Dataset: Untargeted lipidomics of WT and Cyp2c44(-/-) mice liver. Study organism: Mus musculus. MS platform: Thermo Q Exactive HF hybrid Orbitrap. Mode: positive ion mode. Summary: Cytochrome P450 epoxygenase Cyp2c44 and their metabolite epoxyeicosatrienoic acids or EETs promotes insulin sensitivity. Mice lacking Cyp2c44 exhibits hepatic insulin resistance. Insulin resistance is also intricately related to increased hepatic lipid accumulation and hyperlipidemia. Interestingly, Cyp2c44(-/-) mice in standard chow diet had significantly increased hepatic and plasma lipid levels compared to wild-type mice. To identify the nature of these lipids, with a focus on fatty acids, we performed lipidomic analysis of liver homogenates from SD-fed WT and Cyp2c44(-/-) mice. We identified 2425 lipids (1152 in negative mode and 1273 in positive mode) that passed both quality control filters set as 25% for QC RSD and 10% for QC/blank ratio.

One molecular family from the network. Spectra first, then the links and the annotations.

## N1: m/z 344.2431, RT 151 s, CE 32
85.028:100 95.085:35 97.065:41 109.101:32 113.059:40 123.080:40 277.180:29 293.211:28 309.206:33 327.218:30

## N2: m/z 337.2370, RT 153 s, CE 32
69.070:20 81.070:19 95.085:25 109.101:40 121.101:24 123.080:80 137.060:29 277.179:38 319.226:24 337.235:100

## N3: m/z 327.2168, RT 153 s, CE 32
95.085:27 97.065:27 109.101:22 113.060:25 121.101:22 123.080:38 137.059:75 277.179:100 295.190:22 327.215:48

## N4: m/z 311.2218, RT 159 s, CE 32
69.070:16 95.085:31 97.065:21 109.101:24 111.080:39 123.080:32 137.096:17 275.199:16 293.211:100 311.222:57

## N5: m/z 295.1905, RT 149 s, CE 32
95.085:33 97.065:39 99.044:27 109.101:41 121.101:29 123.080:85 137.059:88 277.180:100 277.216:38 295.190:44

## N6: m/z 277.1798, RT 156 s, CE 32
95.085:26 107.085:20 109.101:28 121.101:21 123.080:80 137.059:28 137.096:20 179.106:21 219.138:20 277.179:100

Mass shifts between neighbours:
N1 vs N3: delta m/z 17.026, +H3N
N3 vs N5: delta m/z 32.026, +CH4O
N4 vs N5: delta m/z 16.031, +CH4
N2 vs N5: delta m/z 42.046, +C3H6
N5 vs N6: delta m/z 18.011, +H2O

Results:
N1: Lipid: CAR 11:1;O (C18H33NO5, [M+H]+).
N3: Ion formula probably C18H31O5+.
N5: Ion formula C17H27O4+; adduct and structure open.
N4: Ion formula C18H31O4+; adduct and structure open.
N2: Fragment formulas: 277.179 C17H25O3+, 137.060 C8H9O2+, 109.101 C8H13+. Ion formula C20H33O4+; adduct and structure open. (p = 1.00)
N6: Peaks explained: 179.106 C11H15O2+, 137.059 C8H9O2+, 109.101 C8H13+, 95.085 C7H11+. Ion formula C17H25O3+; adduct and structure open. (p = 0.99)
